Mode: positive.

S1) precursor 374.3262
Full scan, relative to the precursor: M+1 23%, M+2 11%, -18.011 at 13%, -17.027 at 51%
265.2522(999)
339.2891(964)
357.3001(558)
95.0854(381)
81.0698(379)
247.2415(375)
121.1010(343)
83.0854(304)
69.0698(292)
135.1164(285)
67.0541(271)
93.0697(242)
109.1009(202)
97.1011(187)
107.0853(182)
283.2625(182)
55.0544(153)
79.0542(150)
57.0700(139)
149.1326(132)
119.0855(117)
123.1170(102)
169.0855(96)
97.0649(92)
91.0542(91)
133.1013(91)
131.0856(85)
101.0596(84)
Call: Level 3: C21H40O4 | [M+NH4]+ | MG 18:1 or isomer. Class: monoacylglycerol. RT 14.9 min. Collision energy 32.
Annotated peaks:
  79.0542 = C6H7+
  81.0698 = C6H9+
  83.0854 = C6H11+
  91.0542 = C7H7+
  93.0697 = C7H9+
  95.0854 = C7H11+
  97.0649 = C6H9O+
  97.1011 = C7H13+
  107.0853 = C8H11+
  109.1009 = C8H13+
  135.1164 = C10H15+
  149.1326 = C11H17+
  247.2415 = C18H31+ (C3H13NO4 lost)
  265.2522 = C18H33O+ (C3H11NO3 lost)
  339.2891 = C21H39O3+ (H2O + NH3 lost)

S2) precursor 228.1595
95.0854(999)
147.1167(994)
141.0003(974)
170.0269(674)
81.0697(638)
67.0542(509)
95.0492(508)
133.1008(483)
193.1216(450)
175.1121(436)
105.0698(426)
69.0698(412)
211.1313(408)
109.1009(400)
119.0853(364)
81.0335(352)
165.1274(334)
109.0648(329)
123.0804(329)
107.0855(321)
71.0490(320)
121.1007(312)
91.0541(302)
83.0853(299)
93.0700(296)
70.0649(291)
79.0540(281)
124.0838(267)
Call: Composition C12H22NO3+; not identified further. Estimated probability 0.92. RT 14.9 min. Collision energy 32.
Annotated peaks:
  67.0542 = C5H7+ (C7H15NO3 lost)
  69.0698 = C5H9+ (C7H13NO3 lost)
  71.0490 = C4H7O+ (C8H15NO2 lost)
  79.0540 = C6H7+ (C6H15NO3 lost)
  81.0335 = C5H5O+ (C7H17NO2 lost)
  81.0697 = C6H9+ (C6H13NO3 lost)
  83.0853 = C6H11+ (C6H11NO3 lost)
  91.0541 = C7H7+ (C5H15NO3 lost)
  93.0700 = C7H9+ (C5H13NO3 lost)
  95.0492 = C6H7O+ (C6H15NO2 lost)
  95.0854 = C7H11+ (C5H11NO3 lost)
  105.0698 = C8H9+ (C4H13NO3 lost)
  107.0855 = C8H11+ (C4H11NO3 lost)
  109.0648 = C7H9O+ (C5H13NO2 lost)
  109.1009 = C8H13+ (C4H9NO3 lost)
  119.0853 = C9H11+ (C3H11NO3 lost)
  133.1008 = C10H13+ (C2H9NO3 lost)
  147.1167 = C11H15+ (CH7NO3 lost)
  165.1274 = C11H17O+ (CH5NO2 lost)
  175.1121 = C12H15O+ (2 H2O + NH3 lost)
  193.1216 = C12H17O2+ (H2O + NH3 lost)
  211.1313 = C12H19O3+ (NH3 lost)

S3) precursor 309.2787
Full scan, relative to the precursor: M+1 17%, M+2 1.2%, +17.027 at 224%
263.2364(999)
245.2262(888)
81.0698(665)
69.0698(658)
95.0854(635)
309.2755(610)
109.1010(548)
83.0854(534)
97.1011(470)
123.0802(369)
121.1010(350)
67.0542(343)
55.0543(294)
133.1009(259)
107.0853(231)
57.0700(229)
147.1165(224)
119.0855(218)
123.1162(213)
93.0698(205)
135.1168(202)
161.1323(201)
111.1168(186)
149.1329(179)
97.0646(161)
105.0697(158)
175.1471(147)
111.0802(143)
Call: Lipid FA 18:2 ethyl ester (C20H36O2, [M+H]+), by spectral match. Double-bond position and branching are not determined. RT 14.9 min. Collision energy 32.
Annotated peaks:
  81.0698 = C6H9+
  83.0854 = C6H11+
  93.0698 = C7H9+
  95.0854 = C7H11+
  97.0646 = C6H9O+
  97.1011 = C7H13+
  105.0697 = C8H9+
  107.0853 = C8H11+
  109.1010 = C8H13+
  111.0802 = C7H11O+ (C13H26O lost)
  111.1168 = C8H15+ (C12H22O2 lost)
  119.0855 = C9H11+ (C11H26O2 lost)
  133.1009 = C10H13+ (C10H24O2 lost)
  135.1168 = C10H15+ (C10H22O2 lost)
  147.1165 = C11H15+ (C9H22O2 lost)
  149.1329 = C11H17+ (C9H20O2 lost)
  161.1323 = C12H17+ (C8H20O2 lost)
  245.2262 = C18H29+ (C2H8O2 lost)
  263.2364 = C18H31O+ (C2H6O lost)
  309.2755 = precursor

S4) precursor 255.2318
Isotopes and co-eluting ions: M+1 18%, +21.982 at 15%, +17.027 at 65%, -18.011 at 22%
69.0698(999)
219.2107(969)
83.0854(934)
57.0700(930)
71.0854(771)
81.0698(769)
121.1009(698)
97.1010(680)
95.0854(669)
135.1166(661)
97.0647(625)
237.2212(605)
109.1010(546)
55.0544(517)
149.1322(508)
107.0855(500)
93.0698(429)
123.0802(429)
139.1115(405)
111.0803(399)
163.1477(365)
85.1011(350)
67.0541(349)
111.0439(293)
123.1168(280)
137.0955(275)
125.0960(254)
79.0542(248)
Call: Composition C16H31O2+; not identified further. Class: Fatty Acyls. Estimated probability 1.00. RT 14.9 min. Collision energy 32.
Annotated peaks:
  55.0544 = C4H7+
  57.0700 = C4H9+ (C12H22O2 lost)
  67.0541 = C5H7+ (C11H24O2 lost)
  69.0698 = C5H9+ (C11H22O2 lost)
  71.0854 = C5H11+ (C11H20O2 lost)
  79.0542 = C6H7+ (C10H24O2 lost)
  81.0698 = C6H9+ (C10H22O2 lost)
  83.0854 = C6H11+ (C10H20O2 lost)
  85.1011 = C6H13+ (C10H18O2 lost)
  93.0698 = C7H9+ (C9H22O2 lost)
  95.0854 = C7H11+ (C9H20O2 lost)
  97.0647 = C6H9O+ (C10H22O lost)
  97.1010 = C7H13+ (C9H18O2 lost)
  107.0855 = C8H11+ (C8H20O2 lost)
  109.1010 = C8H13+ (C8H18O2 lost)
  111.0803 = C7H11O+ (C9H20O lost)
  125.0960 = C8H13O+ (C8H18O lost)
  135.1166 = C10H15+ (C6H16O2 lost)
  137.0955 = C9H13O+ (C7H18O lost)
  139.1115 = C9H15O+ (C7H16O lost)
  219.2107 = C16H27+ (2 H2O lost)
  237.2212 = C16H29O+ (H2O lost)

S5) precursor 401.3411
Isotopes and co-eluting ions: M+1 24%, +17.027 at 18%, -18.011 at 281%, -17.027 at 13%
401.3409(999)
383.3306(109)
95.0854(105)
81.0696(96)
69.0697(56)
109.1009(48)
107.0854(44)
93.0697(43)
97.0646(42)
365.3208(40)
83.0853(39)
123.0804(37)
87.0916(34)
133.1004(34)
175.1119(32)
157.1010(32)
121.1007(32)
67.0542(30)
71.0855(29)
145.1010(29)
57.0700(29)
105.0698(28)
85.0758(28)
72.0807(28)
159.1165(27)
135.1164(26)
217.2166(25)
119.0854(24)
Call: Composition C27H45O2+; not identified further. Class: Steroids and steroid derivatives. Estimated probability 1.00. RT 14.9 min. Collision energy 32.
Annotated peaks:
  57.0700 = C4H9+
  67.0542 = C5H7+
  69.0697 = C5H9+
  71.0855 = C5H11+
  81.0696 = C6H9+
  83.0853 = C6H11+
  93.0697 = C7H9+
  95.0854 = C7H11+
  97.0646 = C6H9O+
  105.0698 = C8H9+
  107.0854 = C8H11+
  109.1009 = C8H13+
  119.0854 = C9H11+
  133.1004 = C10H13+
  135.1164 = C10H15+
  145.1010 = C11H13+
  157.1010 = C12H13+
  159.1165 = C12H15+
  175.1119 = C12H15O+
  217.2166 = C13H29O2+ (C14H16 lost)
  365.3208 = C27H41+ (2 H2O lost)
  383.3306 = C27H43O+ (H2O lost)
  401.3409 = precursor

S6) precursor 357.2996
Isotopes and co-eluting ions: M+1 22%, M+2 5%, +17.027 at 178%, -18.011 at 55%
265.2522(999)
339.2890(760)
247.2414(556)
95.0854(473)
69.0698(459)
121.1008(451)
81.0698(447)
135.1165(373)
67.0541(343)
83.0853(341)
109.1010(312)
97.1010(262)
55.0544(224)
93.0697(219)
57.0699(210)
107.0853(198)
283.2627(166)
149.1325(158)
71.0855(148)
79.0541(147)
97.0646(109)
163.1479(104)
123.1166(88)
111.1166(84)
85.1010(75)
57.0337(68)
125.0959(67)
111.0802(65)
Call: Lipid MG 18:1 (C21H40O4, [M+H]+), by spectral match. RT 15.0 min. Collision energy 32.
Annotated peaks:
  55.0544 = C4H7+
  57.0337 = C3H5O+
  57.0699 = C4H9+
  67.0541 = C5H7+
  69.0698 = C5H9+
  71.0855 = C5H11+
  79.0541 = C6H7+
  81.0698 = C6H9+
  83.0853 = C6H11+
  85.1010 = C6H13+
  93.0697 = C7H9+
  95.0854 = C7H11+
  97.0646 = C6H9O+
  97.1010 = C7H13+
  107.0853 = C8H11+
  109.1010 = C8H13+
  111.0802 = C7H11O+
  111.1166 = C8H15+
  135.1165 = C10H15+
  149.1325 = C11H17+
  163.1479 = C12H19+ (C9H22O4 lost)
  247.2414 = C18H31+ (C3H10O4 lost)
  265.2522 = C18H33O+ (C3H8O3 lost)
  283.2627 = C18H35O2+ (C3H6O2 lost)
  339.2890 = C21H39O3+ (H2O lost)

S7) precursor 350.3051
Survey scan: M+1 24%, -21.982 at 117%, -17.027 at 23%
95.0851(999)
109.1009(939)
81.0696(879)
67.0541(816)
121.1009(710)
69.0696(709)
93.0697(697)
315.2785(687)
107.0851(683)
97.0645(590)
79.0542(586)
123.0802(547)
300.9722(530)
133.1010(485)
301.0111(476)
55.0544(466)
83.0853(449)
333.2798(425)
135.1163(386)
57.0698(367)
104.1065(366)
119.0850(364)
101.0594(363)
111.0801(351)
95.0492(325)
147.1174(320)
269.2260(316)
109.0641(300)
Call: Composition C22H40NO2+; not identified further. Estimated probability 1.00. RT 15.0 min. Collision energy 32.
Annotated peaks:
  55.0544 = C4H7+
  57.0698 = C4H9+
  67.0541 = C5H7+
  69.0696 = C5H9+
  79.0542 = C6H7+
  81.0696 = C6H9+
  83.0853 = C6H11+
  93.0697 = C7H9+
  95.0492 = C6H7O+
  95.0851 = C7H11+
  97.0645 = C6H9O+
  101.0594 = C5H9O2+
  107.0851 = C8H11+
  109.0641 = C7H9O+
  109.1009 = C8H13+
  111.0801 = C7H11O+
  119.0850 = C9H11+
  133.1010 = C10H13+
  135.1163 = C10H15+
  147.1174 = C11H15+
  269.2260 = C20H29+ (C2H11NO2 lost)
  333.2798 = C22H37O2+ (NH3 lost)

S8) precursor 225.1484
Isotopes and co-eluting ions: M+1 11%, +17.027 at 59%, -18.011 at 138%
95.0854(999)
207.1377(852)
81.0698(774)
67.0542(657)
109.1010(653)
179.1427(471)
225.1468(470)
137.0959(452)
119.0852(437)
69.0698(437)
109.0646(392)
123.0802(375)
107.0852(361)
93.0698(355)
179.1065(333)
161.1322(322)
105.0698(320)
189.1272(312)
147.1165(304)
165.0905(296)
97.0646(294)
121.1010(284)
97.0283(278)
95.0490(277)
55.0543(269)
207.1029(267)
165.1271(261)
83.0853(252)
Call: Composition C13H21O3+; not identified further. Estimated probability 0.99. RT 15.0 min. Collision energy 32.
Annotated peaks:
  55.0543 = C4H7+ (C9H14O3 lost)
  67.0542 = C5H7+ (C8H14O3 lost)
  69.0698 = C5H9+ (C8H12O3 lost)
  81.0698 = C6H9+ (C7H12O3 lost)
  83.0853 = C6H11+ (C7H10O3 lost)
  93.0698 = C7H9+ (C6H12O3 lost)
  95.0490 = C6H7O+ (C7H14O2 lost)
  95.0854 = C7H11+ (C6H10O3 lost)
  97.0283 = C5H5O2+ (C8H16O lost)
  97.0646 = C6H9O+ (C7H12O2 lost)
  105.0698 = C8H9+ (C5H12O3 lost)
  107.0852 = C8H11+ (C5H10O3 lost)
  109.0646 = C7H9O+ (C6H12O2 lost)
  109.1010 = C8H13+ (C5H8O3 lost)
  119.0852 = C9H11+ (C4H10O3 lost)
  137.0959 = C9H13O+ (C4H8O2 lost)
  147.1165 = C11H15+ (C2H6O3 lost)
  161.1322 = C12H17+ (CH2O2 + H2O lost)
  165.0905 = C10H13O2+ (C3H8O lost)
  165.1271 = C11H17O+ (C2H4O2 lost)
  179.1065 = C11H15O2+ (C2H6O lost)
  179.1427 = C12H19O+ (CH2O2 lost)
  189.1272 = C13H17O+ (2 H2O lost)
  207.1377 = C13H19O2+ (H2O lost)
  225.1468 = precursor

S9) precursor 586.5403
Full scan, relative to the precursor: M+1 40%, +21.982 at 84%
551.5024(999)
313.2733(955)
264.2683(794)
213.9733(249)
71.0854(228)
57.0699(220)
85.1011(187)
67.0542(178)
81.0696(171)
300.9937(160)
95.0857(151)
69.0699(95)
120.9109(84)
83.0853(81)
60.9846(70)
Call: Composition C35H72NO5+; not identified further. Class: Glycerolipids. Estimated probability 1.00. RT 15.0 min. Collision energy 32.
Annotated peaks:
  57.0699 = C4H9+
  67.0542 = C5H7+
  69.0699 = C5H9+
  71.0854 = C5H11+
  81.0696 = C6H9+
  83.0853 = C6H11+
  85.1011 = C6H13+
  95.0857 = C7H11+
  264.2683 = C18H34N+
  313.2733 = C19H37O3+
  551.5024 = C35H67O4+ (H2O + NH3 lost)

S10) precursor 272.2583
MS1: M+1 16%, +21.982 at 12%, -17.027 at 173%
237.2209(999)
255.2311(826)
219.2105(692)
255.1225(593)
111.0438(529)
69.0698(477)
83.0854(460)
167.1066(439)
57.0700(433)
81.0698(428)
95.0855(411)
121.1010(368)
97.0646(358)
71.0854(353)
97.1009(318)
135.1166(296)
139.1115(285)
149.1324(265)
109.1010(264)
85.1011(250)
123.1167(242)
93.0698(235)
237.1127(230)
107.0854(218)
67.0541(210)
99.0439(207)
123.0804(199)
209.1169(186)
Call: C16H34NO2+; most likely C16H30O2 as [M+NH4]+. No structure assigned. Estimated probability 0.94. RT 15.0 min. Collision energy 32.
Annotated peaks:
  57.0700 = C4H9+
  67.0541 = C5H7+
  69.0698 = C5H9+
  71.0854 = C5H11+
  81.0698 = C6H9+ (C10H25NO2 lost)
  83.0854 = C6H11+ (C10H23NO2 lost)
  85.1011 = C6H13+ (C10H21NO2 lost)
  93.0698 = C7H9+ (C9H25NO2 lost)
  95.0855 = C7H11+ (C9H23NO2 lost)
  97.0646 = C6H9O+ (C10H25NO lost)
  97.1009 = C7H13+ (C9H21NO2 lost)
  99.0439 = C5H7O2+ (C11H27N lost)
  107.0854 = C8H11+ (C8H23NO2 lost)
  109.1010 = C8H13+ (C8H21NO2 lost)
  135.1166 = C10H15+ (C6H19NO2 lost)
  139.1115 = C9H15O+ (C7H19NO lost)
  149.1324 = C11H17+ (C5H17NO2 lost)
  219.2105 = C16H27+ (2 H2O + NH3 lost)
  237.2209 = C16H29O+ (H2O + NH3 lost)
  255.2311 = C16H31O2+ (NH3 lost)

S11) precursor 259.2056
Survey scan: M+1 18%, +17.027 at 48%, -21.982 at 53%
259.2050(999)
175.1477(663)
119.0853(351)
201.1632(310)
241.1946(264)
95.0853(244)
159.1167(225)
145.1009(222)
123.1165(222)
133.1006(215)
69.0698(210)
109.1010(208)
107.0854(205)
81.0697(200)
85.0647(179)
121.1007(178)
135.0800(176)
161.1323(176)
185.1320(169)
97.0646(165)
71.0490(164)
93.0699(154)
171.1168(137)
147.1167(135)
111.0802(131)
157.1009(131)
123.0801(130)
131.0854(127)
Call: Composition C18H27O+; not identified further. Estimated probability 1.00. RT 15.0 min. Collision energy 32.
Annotated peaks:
  69.0698 = C5H9+ (C13H18O lost)
  71.0490 = C4H7O+ (C14H20 lost)
  81.0697 = C6H9+ (C12H18O lost)
  85.0647 = C5H9O+ (C13H18 lost)
  93.0699 = C7H9+ (C11H18O lost)
  95.0853 = C7H11+ (C11H16O lost)
  97.0646 = C6H9O+ (C12H18 lost)
  107.0854 = C8H11+ (C10H16O lost)
  109.1010 = C8H13+ (C10H14O lost)
  111.0802 = C7H11O+ (C11H16 lost)
  119.0853 = C9H11+ (C9H16O lost)
  131.0854 = C10H11+ (C8H16O lost)
  133.1006 = C10H13+ (C8H14O lost)
  135.0800 = C9H11O+ (C9H16 lost)
  145.1009 = C11H13+ (C7H14O lost)
  147.1167 = C11H15+ (C7H12O lost)
  157.1009 = C12H13+ (C6H14O lost)
  159.1167 = C12H15+ (C6H12O lost)
  161.1323 = C12H17+ (C6H10O lost)
  171.1168 = C13H15+ (C5H12O lost)
  175.1477 = C13H19+ (C5H8O lost)
  185.1320 = C14H17+ (C4H10O lost)
  201.1632 = C15H21+ (C3H6O lost)
  241.1946 = C18H25+ (H2O lost)
  259.2050 = precursor

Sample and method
Source: Mus musculus
Instrument: Thermo Q Exactive HF hybrid Orbitrap
Medium: standard chow diet
Material: liver
Study: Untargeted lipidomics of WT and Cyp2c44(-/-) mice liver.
